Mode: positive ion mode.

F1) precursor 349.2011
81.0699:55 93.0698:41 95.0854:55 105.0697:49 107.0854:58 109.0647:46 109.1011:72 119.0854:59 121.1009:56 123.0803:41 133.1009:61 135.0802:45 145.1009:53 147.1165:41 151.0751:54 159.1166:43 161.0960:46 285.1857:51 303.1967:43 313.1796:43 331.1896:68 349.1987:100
C20H29O5+; most likely C20H28O5 as [M+H]+. No structure assigned. tR 559 s.

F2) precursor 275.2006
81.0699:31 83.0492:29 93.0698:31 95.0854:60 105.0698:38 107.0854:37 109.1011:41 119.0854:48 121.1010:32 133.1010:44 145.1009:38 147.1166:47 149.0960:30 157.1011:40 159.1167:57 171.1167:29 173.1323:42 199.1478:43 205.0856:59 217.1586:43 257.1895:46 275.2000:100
The ion is C18H27O2+. tR 559 s.

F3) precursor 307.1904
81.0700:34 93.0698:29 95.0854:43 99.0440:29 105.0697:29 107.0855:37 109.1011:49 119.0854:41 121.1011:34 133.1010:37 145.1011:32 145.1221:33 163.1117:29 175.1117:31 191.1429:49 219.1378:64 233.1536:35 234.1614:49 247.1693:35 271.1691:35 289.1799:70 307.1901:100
The ion is C18H27O4+. tR 561 s.

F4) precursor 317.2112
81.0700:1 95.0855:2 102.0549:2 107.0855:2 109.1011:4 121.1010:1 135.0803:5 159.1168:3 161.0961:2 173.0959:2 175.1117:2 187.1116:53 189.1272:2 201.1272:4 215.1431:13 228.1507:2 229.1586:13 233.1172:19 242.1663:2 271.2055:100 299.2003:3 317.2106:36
The ion is C20H29O3+. tR 566 s.

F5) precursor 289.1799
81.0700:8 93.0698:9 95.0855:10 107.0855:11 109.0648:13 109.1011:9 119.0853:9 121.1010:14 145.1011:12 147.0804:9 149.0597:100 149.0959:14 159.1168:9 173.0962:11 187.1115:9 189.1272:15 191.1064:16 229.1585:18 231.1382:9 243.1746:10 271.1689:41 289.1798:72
The ion is C18H25O3+. tR 566 s.

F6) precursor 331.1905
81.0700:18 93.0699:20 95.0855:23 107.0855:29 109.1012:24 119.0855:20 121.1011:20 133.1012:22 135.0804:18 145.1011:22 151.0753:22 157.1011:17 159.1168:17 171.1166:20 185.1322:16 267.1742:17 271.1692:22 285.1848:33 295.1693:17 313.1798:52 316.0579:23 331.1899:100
The ion is C20H27O4+. tR 567 s.

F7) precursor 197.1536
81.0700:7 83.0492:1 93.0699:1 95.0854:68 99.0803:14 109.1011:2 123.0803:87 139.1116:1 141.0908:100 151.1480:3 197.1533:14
The ion is C12H21O2+. tR 569 s.

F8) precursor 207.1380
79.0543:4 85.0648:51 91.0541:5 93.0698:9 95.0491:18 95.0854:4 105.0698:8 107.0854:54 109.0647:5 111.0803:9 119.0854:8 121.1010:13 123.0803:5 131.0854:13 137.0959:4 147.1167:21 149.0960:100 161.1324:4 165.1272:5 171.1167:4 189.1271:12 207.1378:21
The ion is C13H19O2+. tR 569 s.

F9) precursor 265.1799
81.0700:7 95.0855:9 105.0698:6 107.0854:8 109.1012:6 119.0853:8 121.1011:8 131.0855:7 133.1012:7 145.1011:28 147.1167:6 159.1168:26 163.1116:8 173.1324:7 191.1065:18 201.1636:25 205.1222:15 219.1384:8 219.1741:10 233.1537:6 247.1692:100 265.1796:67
The ion is C16H25O3+. tR 571 s.

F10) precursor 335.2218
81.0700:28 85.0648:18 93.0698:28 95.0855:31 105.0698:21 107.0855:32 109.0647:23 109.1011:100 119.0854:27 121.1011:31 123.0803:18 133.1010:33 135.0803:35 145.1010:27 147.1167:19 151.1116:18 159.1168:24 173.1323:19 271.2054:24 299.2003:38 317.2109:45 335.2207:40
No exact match. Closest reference: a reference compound, CC1CCC2(CO)C(C(=O)O)=CCCC2C1(C)CCC(CO)CCO ([M+H-2H2O]+ 319.2268), shifted by +15.9949 (+O). Ion formula C20H31O4+. The link is tentative. tR 571 s.

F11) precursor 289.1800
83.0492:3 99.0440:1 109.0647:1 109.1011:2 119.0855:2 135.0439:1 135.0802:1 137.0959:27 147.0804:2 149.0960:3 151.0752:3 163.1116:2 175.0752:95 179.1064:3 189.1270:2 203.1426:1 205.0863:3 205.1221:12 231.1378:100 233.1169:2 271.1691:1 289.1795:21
The ion is C18H25O3+. tR 573 s.

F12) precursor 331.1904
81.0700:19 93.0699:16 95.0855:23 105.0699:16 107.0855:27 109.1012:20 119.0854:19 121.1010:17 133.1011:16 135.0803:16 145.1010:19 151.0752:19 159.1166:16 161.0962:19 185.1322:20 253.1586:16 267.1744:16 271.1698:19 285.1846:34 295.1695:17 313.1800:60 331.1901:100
The ion is C20H27O4+. tR 573 s.

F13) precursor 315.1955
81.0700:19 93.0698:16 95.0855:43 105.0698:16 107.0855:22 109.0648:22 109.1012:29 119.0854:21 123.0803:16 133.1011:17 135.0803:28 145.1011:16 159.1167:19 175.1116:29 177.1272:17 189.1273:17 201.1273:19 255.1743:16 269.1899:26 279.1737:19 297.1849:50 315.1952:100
The ion is C20H27O3+. tR 574 s.

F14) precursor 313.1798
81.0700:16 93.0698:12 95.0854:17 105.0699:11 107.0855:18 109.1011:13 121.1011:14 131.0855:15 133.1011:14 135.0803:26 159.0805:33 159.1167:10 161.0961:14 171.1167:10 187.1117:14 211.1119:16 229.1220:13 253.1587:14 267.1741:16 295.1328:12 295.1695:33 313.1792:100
The ion is C20H25O3+. tR 574 s.

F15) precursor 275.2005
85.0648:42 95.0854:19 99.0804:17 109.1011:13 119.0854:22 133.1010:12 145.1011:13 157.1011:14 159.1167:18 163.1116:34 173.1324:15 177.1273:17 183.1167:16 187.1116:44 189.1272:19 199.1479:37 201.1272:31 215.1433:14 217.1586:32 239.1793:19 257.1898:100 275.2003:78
The ion is C18H27O2+. tR 576 s.

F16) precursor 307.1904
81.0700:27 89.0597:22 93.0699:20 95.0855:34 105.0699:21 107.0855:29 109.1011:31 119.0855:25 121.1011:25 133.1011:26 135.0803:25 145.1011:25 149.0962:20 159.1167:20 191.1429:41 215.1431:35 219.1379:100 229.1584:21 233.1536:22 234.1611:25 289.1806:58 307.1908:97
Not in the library, but it fragments like Eremofortin B (C=C(C)C1CC2(C)C(=CC1=O)C1OC1C(O)C2C) offset by +58.0419 = +C3H6O. Formula C18H26O4, [M+H]+. The formula is firmer than the structure. tR 577 s.

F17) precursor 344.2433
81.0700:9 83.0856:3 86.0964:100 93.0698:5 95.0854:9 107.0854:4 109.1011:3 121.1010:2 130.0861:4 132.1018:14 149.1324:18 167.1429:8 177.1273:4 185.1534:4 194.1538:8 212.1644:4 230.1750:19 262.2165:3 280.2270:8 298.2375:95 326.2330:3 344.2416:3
C18H34NO5+; most likely C18H33NO5 as [M+H]+. No structure assigned. tR 579 s.

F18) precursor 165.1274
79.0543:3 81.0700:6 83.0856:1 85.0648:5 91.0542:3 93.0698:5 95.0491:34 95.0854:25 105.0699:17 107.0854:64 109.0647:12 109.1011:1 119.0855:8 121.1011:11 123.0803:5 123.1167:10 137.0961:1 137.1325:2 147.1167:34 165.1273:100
The ion is C11H17O+. tR 579 s.

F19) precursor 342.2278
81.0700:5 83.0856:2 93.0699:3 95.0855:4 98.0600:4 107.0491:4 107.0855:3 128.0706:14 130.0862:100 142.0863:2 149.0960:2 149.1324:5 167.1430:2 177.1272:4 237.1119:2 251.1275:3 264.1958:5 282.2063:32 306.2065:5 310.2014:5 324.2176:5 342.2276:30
The ion is C18H32NO5+. tR 583 s.

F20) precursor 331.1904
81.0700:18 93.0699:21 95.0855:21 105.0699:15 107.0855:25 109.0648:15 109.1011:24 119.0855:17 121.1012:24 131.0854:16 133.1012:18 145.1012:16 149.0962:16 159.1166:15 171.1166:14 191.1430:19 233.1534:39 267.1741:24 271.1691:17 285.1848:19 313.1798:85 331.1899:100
The ion is C20H27O4+. tR 583 s.

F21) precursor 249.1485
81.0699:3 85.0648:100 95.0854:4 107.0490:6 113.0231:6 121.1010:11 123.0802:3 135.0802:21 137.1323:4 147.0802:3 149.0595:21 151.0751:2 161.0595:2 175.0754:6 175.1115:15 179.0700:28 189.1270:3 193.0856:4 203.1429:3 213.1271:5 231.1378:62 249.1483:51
C15H21O3+; most likely C15H20O3 as [M+H]+. No structure assigned. tR 586 s.

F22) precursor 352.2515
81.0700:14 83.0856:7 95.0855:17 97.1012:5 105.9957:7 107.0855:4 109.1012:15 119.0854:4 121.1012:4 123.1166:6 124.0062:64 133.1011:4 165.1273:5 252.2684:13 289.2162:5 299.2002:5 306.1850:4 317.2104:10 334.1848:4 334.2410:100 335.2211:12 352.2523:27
C17H38NO4S+; most likely C17H37NO4S as [M+H]+. No structure assigned. tR 588 s.

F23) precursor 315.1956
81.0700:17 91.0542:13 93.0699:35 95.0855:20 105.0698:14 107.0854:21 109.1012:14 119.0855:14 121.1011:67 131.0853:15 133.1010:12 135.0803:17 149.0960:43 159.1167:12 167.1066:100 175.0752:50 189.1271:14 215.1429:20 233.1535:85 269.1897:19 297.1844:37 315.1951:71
The ion is C20H27O3+. tR 589 s.

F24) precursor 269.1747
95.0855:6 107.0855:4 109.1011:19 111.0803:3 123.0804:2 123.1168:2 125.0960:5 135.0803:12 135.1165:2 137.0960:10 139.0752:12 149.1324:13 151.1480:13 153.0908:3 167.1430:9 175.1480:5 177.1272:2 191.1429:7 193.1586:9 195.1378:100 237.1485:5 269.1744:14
C15H25O4+; most likely C15H24O4 as [M+H]+. No structure assigned. tR 590 s.

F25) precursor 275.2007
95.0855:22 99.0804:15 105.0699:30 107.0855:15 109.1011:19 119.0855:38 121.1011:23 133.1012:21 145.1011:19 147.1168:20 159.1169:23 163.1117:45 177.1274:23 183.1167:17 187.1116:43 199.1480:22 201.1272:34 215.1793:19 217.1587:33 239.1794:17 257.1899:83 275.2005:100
The ion is C18H27O2+. tR 592 s.

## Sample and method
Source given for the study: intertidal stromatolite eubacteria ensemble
Instrument: Q Exactive
Sample metadata: site: S3; setting: stromatolite barrage pool; method: C18 reverse phase, positive ESI, Q Exactive; material: pool water (dissolved organic matter)
Study: South African (Nov 2018) stromatolites Dissolved Organic Matter analysis of Schoenmakerskop barrage pool
